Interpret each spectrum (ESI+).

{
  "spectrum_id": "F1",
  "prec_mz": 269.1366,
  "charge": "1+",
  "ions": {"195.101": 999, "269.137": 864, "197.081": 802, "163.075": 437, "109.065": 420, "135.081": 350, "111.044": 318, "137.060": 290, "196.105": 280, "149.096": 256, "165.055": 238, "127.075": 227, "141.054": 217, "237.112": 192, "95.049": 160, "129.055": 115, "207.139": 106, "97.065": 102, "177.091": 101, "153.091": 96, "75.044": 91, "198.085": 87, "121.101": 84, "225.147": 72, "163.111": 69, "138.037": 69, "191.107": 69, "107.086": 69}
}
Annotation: Ion formula C14H21O5+; adduct and structure open. Retention time: 386 s.
Peak assignments: 269.137 = precursor | 237.112 = C13H17O4+ (CH4O lost) | 225.147 = C13H21O3+ (CO2 lost) | 207.139 = C13H19O2+ (CH2O3 lost) | 197.081 = C10H13O4+ (C4H8O lost) | 195.101 = C11H15O3+ (C3H6O2 lost) | 191.107 = C12H15O2+ (C2H6O3 lost) | 177.091 = C11H13O2+ (C3H8O3 lost) | 165.055 = C9H9O3+ | 163.111 = C11H15O+ | 163.075 = C10H11O2+ | 153.091 = C9H13O2+ | 149.096 = C10H13O+ | 141.054 = C7H9O3+ | 137.060 = C8H9O2+ | 135.081 = C9H11O+ | 129.055 = C6H9O3+ | 127.075 = C7H11O2+ | 121.101 = C9H13+ | 111.044 = C6H7O2+ | 109.065 = C7H9O+ | 107.086 = C8H11+ | 97.065 = C6H9O+ | 95.049 = C6H7O+ | 75.044 = C3H7O2+

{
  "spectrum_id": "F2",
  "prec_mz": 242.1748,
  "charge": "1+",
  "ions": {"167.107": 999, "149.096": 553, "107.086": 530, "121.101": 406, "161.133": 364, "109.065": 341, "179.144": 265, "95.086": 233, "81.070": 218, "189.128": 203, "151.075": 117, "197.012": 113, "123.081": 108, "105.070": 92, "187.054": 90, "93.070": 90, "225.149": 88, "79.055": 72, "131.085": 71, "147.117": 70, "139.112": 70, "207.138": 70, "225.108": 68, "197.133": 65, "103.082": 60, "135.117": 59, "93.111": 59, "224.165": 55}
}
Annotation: Likely formula C13H20O3 ([M+NH4]+, ion C13H24NO3+). Retention time: 390 s.
Peak assignments: 225.149 = C13H21O3+ (NH3 lost) | 224.165 = C13H22NO2+ (H2O lost) | 207.138 = C13H19O2+ (H2O + NH3 lost) | 189.128 = C13H17O+ (2 H2O + NH3 lost) | 179.144 = C12H19O+ (CH5NO2 lost) | 167.107 = C10H15O2+ (C3H9NO lost) | 161.133 = C12H17+ (CH7NO3 lost) | 149.096 = C10H13O+ (C3H11NO2 lost) | 147.117 = C11H15+ (C2H9NO3 lost) | 139.112 = C9H15O+ | 135.117 = C10H15+ | 131.085 = C10H11+ | 123.081 = C8H11O+ | 121.101 = C9H13+ | 109.065 = C7H9O+ | 107.086 = C8H11+ | 105.070 = C8H9+ | 95.086 = C7H11+ | 93.070 = C7H9+ | 81.070 = C6H9+ | 79.055 = C6H7+

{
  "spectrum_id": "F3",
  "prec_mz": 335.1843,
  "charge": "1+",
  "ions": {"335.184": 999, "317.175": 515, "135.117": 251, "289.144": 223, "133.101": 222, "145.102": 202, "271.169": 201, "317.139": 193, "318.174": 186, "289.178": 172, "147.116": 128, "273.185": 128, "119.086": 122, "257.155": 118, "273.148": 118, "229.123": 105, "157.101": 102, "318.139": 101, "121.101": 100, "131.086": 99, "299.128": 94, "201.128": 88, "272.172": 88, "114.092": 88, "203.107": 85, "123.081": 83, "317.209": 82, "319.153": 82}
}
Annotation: Ion formula C19H27O5+; adduct and structure open. Retention time: 393 s.
Peak assignments: 335.184 = precursor | 319.153 = C18H23O5+ (CH4 lost) | 317.175 = C19H25O4+ (H2O lost) | 289.144 = C17H21O4+ (C2H6O lost) | 273.185 = C18H25O2+ (CH2O3 lost) | 273.148 = C17H21O3+ (C2H6O2 lost) | 271.169 = C18H23O2+ (CH2O2 + H2O lost) | 257.155 = C17H21O2+ (C2H6O3 lost) | 229.123 = C15H17O2+ | 203.107 = C13H15O2+ | 201.128 = C14H17O+ | 157.101 = C12H13+ | 147.116 = C11H15+ | 145.102 = C11H13+ | 135.117 = C10H15+ | 133.101 = C10H13+ | 131.086 = C10H11+ | 123.081 = C8H11O+ | 121.101 = C9H13+ | 119.086 = C9H11+

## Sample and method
Source given for the study: environmental samples
Acquired on: Q Exactive
Preparation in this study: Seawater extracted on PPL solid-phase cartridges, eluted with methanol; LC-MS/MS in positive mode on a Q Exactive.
Extract: PPL solid-phase extraction
Material: seawater dissolved organic matter
Method: positive mode
Project: Marine DOM Hawaii K-Bay Survey
Accession: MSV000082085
